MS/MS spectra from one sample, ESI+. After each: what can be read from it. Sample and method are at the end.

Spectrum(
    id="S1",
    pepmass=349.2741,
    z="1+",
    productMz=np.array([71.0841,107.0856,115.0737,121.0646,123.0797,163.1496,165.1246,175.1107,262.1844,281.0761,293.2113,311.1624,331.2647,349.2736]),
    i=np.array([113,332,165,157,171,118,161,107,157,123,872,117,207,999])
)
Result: The ion is C22H37O3+. Confidence 0.98. RT 7.4 min.
Fragment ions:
349.2736 = precursor
331.2647 = C22H35O2+
293.2113 = C18H29O3+
175.1107 = C12H15O+
123.0797 = C8H11O+
121.0646 = C8H9O+
107.0856 = C8H11+
Chance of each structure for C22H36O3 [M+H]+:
tert-butyl 2-(dicyclohexylmethylidene)-3-oxopentanoate, CCC(=O)C(C(=O)OC(C)(C)C)=C(C1CCCCC1)C1CCCCC1 19%
2-methylpropyl 2-(dicyclohexylmethylidene)-3-oxopentanoate, CCC(=O)C(C(=O)OCC(C)C)=C(C1CCCCC1)C1CCCCC1 9%
12,15-Epoxy-13,14-dimethyleicosa-10,12,14-trienoic acid, CCCCCc1oc(C=CCCCCCCCCC(=O)O)c(C)c1C 6%
other 66%

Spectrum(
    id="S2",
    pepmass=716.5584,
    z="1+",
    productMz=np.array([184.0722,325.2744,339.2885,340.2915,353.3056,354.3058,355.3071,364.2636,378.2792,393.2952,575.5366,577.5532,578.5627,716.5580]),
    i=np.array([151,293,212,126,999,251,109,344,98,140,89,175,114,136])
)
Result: The ion is C40H79NO7P+. Confidence 0.99. RT 7.8 min.
Fragment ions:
716.5580 = precursor
577.5532 = C38H73O3+
575.5366 = C38H71O3+
378.2792 = C26H36NO+
364.2636 = C25H34NO+
353.3056 = C22H41O3+
339.2885 = C21H39O3+
325.2744 = C20H37O3+
184.0722 = C5H15NO4P+

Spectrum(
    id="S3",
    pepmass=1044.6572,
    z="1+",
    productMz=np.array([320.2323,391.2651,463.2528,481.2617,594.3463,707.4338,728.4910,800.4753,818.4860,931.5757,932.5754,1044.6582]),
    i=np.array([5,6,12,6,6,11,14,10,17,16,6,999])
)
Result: Ion formula probably C52H91N7NaO13+. Confidence 0.65. RT 7.3 min.
Chance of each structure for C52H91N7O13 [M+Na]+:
CCC(C)CCCCCCCC1CC(=O)NC(CCC(=O)O)C(=O)NC(CC(C)C)C(=O)NC(CC(C)C)C(=O)NC(C(C)C)C(=O)NC(CC(=O)O)C(=O)NC(CC(C)C)C(=O)NC(CC(C)C)C(=O)O1 6%
CCC(C)C1NC(=O)C(CC(C)C)NC(=O)C(CC(=O)O)NC(=O)C(C(C)C)NC(=O)C(CC(C)C)NC(=O)C(CC(C)C)NC(=O)C(CCC(=O)O)NC(=O)CC(CCCCCCCCC(C)C)OC1=O 6%
Surfactin B, CC(C)CCCCCCCCC1CC(=O)NC(CCC(=O)O)C(=O)NC(CC(C)C)C(=O)NC(CC(C)C)C(=O)NC(C(C)C)C(=O)NC(CC(=O)O)C(=O)NC(CC(C)C)C(=O)NC(CC(C)C)C(=O)O1 4%
other 84%

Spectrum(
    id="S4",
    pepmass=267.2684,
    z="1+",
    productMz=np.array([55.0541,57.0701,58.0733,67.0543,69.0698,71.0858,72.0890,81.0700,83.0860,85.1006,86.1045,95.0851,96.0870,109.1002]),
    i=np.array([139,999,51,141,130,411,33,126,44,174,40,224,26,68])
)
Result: The ion is C18H35O+. Confidence 1.00. RT 7.7 min.
Fragment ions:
109.1002 = C8H13+
95.0851 = C7H11+
85.1006 = C6H13+
83.0860 = C6H11+
81.0700 = C6H9+
71.0858 = C5H11+
69.0698 = C5H9+
67.0543 = C5H7+
57.0701 = C4H9+
55.0541 = C4H7+

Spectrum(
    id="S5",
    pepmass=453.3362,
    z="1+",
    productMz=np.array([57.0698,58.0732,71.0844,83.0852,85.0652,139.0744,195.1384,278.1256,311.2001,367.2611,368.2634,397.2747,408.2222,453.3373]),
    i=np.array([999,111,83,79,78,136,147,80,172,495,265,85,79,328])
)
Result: The ion is C30H45O3+. Confidence 0.90. RT 7.8 min.
Fragment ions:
453.3373 = precursor
397.2747 = C26H37O3+
367.2611 = C25H35O2+
311.2001 = C21H27O2+
195.1384 = C12H19O2+
139.0744 = C8H11O2+
85.0652 = C5H9O+
83.0852 = C6H11+
57.0698 = C4H9+

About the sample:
Organism or sample type: Tunicata
Instrument: 6545 Q-TOF LC/MS
Preparation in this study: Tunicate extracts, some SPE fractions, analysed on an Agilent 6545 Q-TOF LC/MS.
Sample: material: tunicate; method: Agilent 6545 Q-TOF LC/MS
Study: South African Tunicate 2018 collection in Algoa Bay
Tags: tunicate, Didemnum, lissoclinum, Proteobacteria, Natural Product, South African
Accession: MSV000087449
